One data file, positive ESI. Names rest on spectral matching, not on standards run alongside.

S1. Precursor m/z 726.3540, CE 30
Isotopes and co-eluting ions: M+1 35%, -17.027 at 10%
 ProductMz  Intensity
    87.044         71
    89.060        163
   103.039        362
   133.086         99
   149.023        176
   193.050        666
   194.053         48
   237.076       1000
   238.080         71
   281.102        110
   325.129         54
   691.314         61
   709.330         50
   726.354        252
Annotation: C32H56NO17+; most likely C32H52O17 as [M+NH4]+. No structure assigned. Likely class: Benzene and substituted derivatives. Estimated probability 0.92. Retention time: 586 s.
Annotated peaks: m/z 726.354 C32H56NO17+ (precursor); m/z 709.330 C32H53O17+ (loss of NH3); m/z 325.129 C16H21O7+; m/z 281.102 C14H17O6+; m/z 237.076 C12H13O5+; m/z 193.050 C10H9O4+; m/z 149.023 C8H5O3+; m/z 103.039 C4H7O3+; m/z 89.060 C4H9O2+; m/z 87.044 C4H7O2+

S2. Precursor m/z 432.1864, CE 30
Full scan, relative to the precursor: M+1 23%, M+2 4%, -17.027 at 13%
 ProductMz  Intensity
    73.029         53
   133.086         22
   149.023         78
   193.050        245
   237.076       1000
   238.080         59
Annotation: C19H30NO10+; most likely C19H26O10 as [M+NH4]+. No structure assigned. Likely class: Benzene and substituted derivatives. Estimated probability 0.96. Retention time: 591 s.
Annotated peaks: m/z 237.076 C12H13O5+; m/z 193.050 C10H9O4+; m/z 149.023 C8H5O3+; m/z 73.029 C3H5O2+

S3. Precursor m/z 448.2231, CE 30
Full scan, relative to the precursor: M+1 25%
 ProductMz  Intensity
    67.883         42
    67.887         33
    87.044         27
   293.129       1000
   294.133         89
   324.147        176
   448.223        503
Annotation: No confident match or formula. Retention time: 592 s.

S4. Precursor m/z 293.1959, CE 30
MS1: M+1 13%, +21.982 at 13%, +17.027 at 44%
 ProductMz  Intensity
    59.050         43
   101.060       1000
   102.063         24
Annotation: C14H29O6+; most likely C14H28O6 as [M+H]+. No structure assigned. Estimated probability 0.98. Retention time: 597 s.
Annotated peaks: m/z 101.060 C5H9O2+; m/z 59.050 C3H7O+

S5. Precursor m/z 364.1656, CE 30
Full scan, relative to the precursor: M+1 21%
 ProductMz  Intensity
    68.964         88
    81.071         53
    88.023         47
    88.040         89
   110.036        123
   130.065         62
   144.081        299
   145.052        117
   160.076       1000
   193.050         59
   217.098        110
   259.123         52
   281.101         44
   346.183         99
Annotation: C21H22N3O3+; most likely C21H21N3O3 as [M+H]+. No structure assigned. Likely class: Indoles and derivatives. Estimated probability 0.94. Retention time: 597 s.
Annotated peaks: m/z 259.123 C18H15N2+; m/z 217.098 C12H13N2O2+; m/z 160.076 C10H10NO+; m/z 145.052 C9H7NO+•; m/z 144.081 C10H10N+; m/z 130.065 C9H8N+; m/z 110.036 C6H6O2+•; m/z 88.040 C3H6NO2+; m/z 81.071 C6H9+

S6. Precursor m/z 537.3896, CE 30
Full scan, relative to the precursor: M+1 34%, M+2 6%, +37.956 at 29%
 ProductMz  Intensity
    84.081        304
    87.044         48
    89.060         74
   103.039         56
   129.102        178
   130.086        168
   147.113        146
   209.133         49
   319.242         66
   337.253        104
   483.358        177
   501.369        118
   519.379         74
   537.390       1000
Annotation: Putatively Lys-CA (C30H52N2O6, [M+H]+): C1(O)CC2C(C(O)CC3CC(O)CCC32C)C2CCC(C(C)CCC(=O)NC(CCCCN)C(=O)O)C12C Stereochemistry is not determined. Retention time: 603 s.
Annotated peaks: m/z 537.390 C30H53N2O6+ (precursor); m/z 519.379 C30H51N2O5+ (loss of H2O); m/z 501.369 C30H49N2O4+ (loss of 2 H2O); m/z 483.358 C30H47N2O3+ (loss of 3 H2O); m/z 209.133 C16H17+; m/z 147.113 C6H15N2O2+ (piece *NC(CCCCN)C(=O)O); m/z 130.086 C6H12NO2+ (piece *C(CCCCN)C(=O)O); m/z 129.102 C6H13N2O+; m/z 84.081 C5H10N+

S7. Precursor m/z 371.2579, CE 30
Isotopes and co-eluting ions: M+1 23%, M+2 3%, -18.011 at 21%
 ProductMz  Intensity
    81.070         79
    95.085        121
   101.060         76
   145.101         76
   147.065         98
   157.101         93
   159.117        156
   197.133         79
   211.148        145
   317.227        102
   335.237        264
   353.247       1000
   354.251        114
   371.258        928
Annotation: Ion formula C24H35O3+; adduct and structure open. Likely class: Steroids and steroid derivatives. Estimated probability 1.00. Retention time: 648 s.
Annotated peaks: m/z 371.258 C24H35O3+ (precursor); m/z 353.247 C24H33O2+ (loss of H2O); m/z 335.237 C24H31O+ (loss of 2 H2O); m/z 317.227 C24H29+ (loss of 3 H2O); m/z 211.148 C16H19+; m/z 197.133 C15H17+; m/z 159.117 C12H15+; m/z 157.101 C12H13+; m/z 145.101 C11H13+; m/z 101.060 C5H9O2+; m/z 95.085 C7H11+; m/z 81.070 C6H9+

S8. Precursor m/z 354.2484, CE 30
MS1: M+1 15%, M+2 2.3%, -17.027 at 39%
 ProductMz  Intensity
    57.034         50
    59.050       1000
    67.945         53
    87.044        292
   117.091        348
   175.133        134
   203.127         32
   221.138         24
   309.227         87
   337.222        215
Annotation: C16H36NO7+; most likely C16H32O7 as [M+NH4]+. No structure assigned. Estimated probability 0.99. Retention time: 654 s.
Ranked candidates for C16H32O7 [M+NH4]+: 11% CC(O)COC(C)COC(C)COC(C)COC(C)COC=O (in silico); 5% CC(COC(C)COC(C)COC(C)COC(C)CO)OC=O (in silico); 84% something else
Annotated peaks: m/z 337.222 C16H33O7+ (loss of NH3); m/z 309.227 C15H33O6+ (loss of CH3NO); m/z 175.133 C9H19O3+; m/z 117.091 C6H13O2+; m/z 87.044 C4H7O2+; m/z 59.050 C3H7O+; m/z 57.034 C3H5O+

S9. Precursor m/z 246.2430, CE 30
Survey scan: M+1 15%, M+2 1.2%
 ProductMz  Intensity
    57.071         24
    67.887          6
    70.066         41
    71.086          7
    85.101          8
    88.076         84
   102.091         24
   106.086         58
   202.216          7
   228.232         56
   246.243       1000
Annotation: Ion formula C14H32NO2+; adduct and structure open. Estimated probability 1.00. Retention time: 656 s.
Annotated peaks: m/z 246.243 C14H32NO2+ (precursor); m/z 228.232 C14H30NO+ (loss of H2O); m/z 202.216 C12H28NO+ (loss of C2H4O); m/z 85.101 C6H13+; m/z 71.086 C5H11+; m/z 57.071 C4H9+

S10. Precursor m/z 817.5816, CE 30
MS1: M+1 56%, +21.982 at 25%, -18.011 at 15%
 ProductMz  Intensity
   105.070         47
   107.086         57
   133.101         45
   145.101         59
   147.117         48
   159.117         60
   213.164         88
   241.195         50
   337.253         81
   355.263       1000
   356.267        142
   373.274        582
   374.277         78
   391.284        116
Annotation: Ion formula C48H81O10+; adduct and structure open. Likely class: Steroids and steroid derivatives. Estimated probability 1.00. Retention time: 666 s.
Ranked candidates for C24H40O5 [2M+H]+: 30% cholic acid, CC(CCC(=O)O)C1CCC2C3C(O)CC4CC(O)CCC4(C)C3CC(O)C12C; 70% something else
Annotated peaks: m/z 391.284 C24H39O4+; m/z 373.274 C24H37O3+; m/z 355.263 C24H35O2+; m/z 337.253 C24H33O+; m/z 241.195 C18H25+; m/z 213.164 C16H21+; m/z 159.117 C12H15+; m/z 147.117 C11H15+; m/z 145.101 C11H13+; m/z 107.086 C8H11+; m/z 105.070 C8H9+

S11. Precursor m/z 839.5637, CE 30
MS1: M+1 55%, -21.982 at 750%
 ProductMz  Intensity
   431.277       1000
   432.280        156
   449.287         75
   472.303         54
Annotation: Ion formula C48H80NaO10+; adduct and structure open. Likely class: Steroids and steroid derivatives. Estimated probability 1.00. Retention time: 667 s.
Annotated peaks: m/z 449.287 C24H42NaO6+; m/z 431.277 C24H40NaO5+

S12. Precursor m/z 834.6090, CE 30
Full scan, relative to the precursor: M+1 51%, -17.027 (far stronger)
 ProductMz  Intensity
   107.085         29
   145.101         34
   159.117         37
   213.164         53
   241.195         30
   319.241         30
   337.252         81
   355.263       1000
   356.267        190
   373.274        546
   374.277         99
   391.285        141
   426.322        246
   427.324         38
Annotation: Ion formula C48H84NO10+; adduct and structure open. Another ion of the same compound would help confirm this. Estimated probability 0.92. Retention time: 668 s.
Annotated peaks: m/z 426.322 C24H44NO5+; m/z 391.285 C24H39O4+; m/z 373.274 C24H37O3+; m/z 355.263 C24H35O2+; m/z 337.252 C24H33O+; m/z 213.164 C16H21+

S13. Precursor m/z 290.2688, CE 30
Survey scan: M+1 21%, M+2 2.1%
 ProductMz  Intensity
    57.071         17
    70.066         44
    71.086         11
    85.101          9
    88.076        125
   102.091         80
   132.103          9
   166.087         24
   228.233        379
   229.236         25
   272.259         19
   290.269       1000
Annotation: Ion formula C16H36NO3+; adduct and structure open. Estimated probability 0.99. Retention time: 669 s.
Annotated peaks: m/z 290.269 C16H36NO3+ (precursor); m/z 272.259 C16H34NO2+ (loss of H2O); m/z 228.233 C14H30NO+ (loss of C2H6O2); m/z 102.091 C5H12NO+; m/z 88.076 C4H10NO+; m/z 70.066 C4H8N+; m/z 57.071 C4H9+

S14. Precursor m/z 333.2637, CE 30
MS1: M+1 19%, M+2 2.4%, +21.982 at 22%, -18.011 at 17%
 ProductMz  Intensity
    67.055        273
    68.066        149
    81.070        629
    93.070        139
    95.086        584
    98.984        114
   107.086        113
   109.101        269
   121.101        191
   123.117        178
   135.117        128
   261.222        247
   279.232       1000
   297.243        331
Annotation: C18H37O5+; most likely C18H36O5 as [M+H]+. No structure assigned. Likely class: Fatty Acyls. Estimated probability 0.97. Retention time: 671 s.
Annotated peaks: m/z 297.243 C18H33O3+ (loss of 2 H2O); m/z 279.232 C18H31O2+ (loss of 3 H2O); m/z 261.222 C18H29O+ (loss of H8O4); m/z 135.117 C10H15+; m/z 123.117 C9H15+; m/z 121.101 C9H13+; m/z 109.101 C8H13+; m/z 107.086 C8H11+; m/z 95.086 C7H11+; m/z 93.070 C7H9+; m/z 81.070 C6H9+; m/z 67.055 C5H7+

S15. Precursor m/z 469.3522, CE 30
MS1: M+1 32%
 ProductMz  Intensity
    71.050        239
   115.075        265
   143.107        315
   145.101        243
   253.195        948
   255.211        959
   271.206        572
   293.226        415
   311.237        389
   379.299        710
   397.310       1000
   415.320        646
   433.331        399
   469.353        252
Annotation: C27H49O6+; most likely C27H48O6 as [M+H]+. No structure assigned. Estimated probability 0.92. Retention time: 674 s.
Annotated peaks: m/z 469.353 C27H49O6+ (precursor); m/z 433.331 C27H45O4+ (loss of 2 H2O); m/z 415.320 C27H43O3+ (loss of 3 H2O); m/z 397.310 C27H41O2+ (loss of H8O4); m/z 379.299 C27H39O+ (loss of H10O5); m/z 255.211 C19H27+; m/z 253.195 C19H25+; m/z 145.101 C11H13+; m/z 143.107 C8H15O2+; m/z 115.075 C6H11O2+; m/z 71.050 C4H7O+

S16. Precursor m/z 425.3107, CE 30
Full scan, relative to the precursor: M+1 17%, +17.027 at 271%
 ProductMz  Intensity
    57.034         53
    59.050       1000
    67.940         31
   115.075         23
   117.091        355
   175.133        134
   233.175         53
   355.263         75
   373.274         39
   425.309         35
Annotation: Putatively PPG (7) (C21H44O8, [M+H]+): CC(O)COC(C)COC(C)COC(C)COC(C)COC(C)COC(C)CO. Class: Organic oxygen compounds > Organooxygen compounds. Retention time: 677 s.
Annotated peaks: m/z 425.309 C21H45O8+ (precursor); m/z 233.175 C12H25O4+; m/z 175.133 C9H19O3+; m/z 117.091 C6H13O2+; m/z 115.075 C6H11O2+; m/z 59.050 C3H7O+; m/z 57.034 C3H5O+

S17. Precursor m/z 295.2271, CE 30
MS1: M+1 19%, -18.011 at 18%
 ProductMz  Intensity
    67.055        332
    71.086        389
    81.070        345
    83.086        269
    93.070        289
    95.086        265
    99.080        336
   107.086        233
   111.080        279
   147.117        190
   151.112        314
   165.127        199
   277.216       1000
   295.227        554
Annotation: Ion formula C18H31O3+; adduct and structure open. Likely class: Fatty Acyls. Estimated probability 1.00. Retention time: 680 s.
Annotated peaks: m/z 295.227 C18H31O3+ (precursor); m/z 277.216 C18H29O2+ (loss of H2O); m/z 165.127 C11H17O+; m/z 151.112 C10H15O+; m/z 147.117 C11H15+; m/z 111.080 C7H11O+; m/z 107.086 C8H11+; m/z 99.080 C6H11O+; m/z 95.086 C7H11+; m/z 93.070 C7H9+; m/z 83.086 C6H11+; m/z 81.070 C6H9+; m/z 71.086 C5H11+; m/z 67.055 C5H7+

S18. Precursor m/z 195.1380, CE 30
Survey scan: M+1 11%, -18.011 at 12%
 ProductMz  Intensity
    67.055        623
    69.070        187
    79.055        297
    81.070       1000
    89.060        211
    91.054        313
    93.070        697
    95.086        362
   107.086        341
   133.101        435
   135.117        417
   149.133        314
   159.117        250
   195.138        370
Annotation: Ion formula C12H19O2+; adduct and structure open. Estimated probability 1.00. Retention time: 680 s.
Annotated peaks: m/z 195.138 C12H19O2+ (precursor); m/z 159.117 C12H15+ (loss of 2 H2O); m/z 149.133 C11H17+ (loss of CH2O2); m/z 135.117 C10H15+ (loss of C2H4O2); m/z 107.086 C8H11+ (loss of C4H8O2); m/z 95.086 C7H11+; m/z 93.070 C7H9+; m/z 91.054 C7H7+; m/z 81.070 C6H9+; m/z 79.055 C6H7+; m/z 69.070 C5H9+; m/z 67.055 C5H7+

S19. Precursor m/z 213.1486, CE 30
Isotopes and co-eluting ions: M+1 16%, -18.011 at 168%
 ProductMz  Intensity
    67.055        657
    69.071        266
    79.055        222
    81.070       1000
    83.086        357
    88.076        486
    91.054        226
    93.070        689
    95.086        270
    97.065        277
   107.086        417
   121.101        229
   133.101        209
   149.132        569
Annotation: Ion formula C12H21O3+; adduct and structure open. Estimated probability 1.00. Retention time: 680 s.
Annotated peaks: m/z 149.132 C11H17+ (loss of CH2O2 + H2O); m/z 121.101 C9H13+ (loss of C3H8O3); m/z 107.086 C8H11+; m/z 97.065 C6H9O+; m/z 95.086 C7H11+; m/z 93.070 C7H9+; m/z 91.054 C7H7+; m/z 83.086 C6H11+; m/z 81.070 C6H9+; m/z 79.055 C6H7+; m/z 69.071 C5H9+; m/z 67.055 C5H7+

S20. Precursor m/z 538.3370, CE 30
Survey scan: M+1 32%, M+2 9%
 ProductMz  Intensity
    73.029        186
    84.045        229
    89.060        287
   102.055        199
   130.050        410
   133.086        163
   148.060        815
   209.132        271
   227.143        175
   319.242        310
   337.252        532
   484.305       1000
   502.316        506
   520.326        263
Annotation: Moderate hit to Glu-CA, CC(CCC(=O)NC(CCC(=O)O)C(=O)O)C1CCC2C3C(O)CC4CC(O)CCC4(C)C3CC(O)C12C; C29H47NO8 as [M+H]+. The formula is firmer than the structure. The isomer Glu-aMCA (CC(CCC(=O)NC(CCC(=O)O)C(=O)O)C1CCC2C3C(O)C(O)C4CC(O)CCC4(C)C3CCC12C) fits about as well. Retention time: 681 s.
Annotated peaks: m/z 520.326 C29H46NO7+ (loss of H2O); m/z 502.316 C29H44NO6+ (loss of 2 H2O); m/z 484.305 C29H42NO5+ (loss of 3 H2O); m/z 227.143 C16H19O+; m/z 209.132 C16H17+; m/z 148.060 C5H10NO4+; m/z 130.050 C5H8NO3+; m/z 102.055 C4H8NO2+; m/z 84.045 C4H6NO+

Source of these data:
MS platform: Thermo Scientific Q Exactive Plus
Repository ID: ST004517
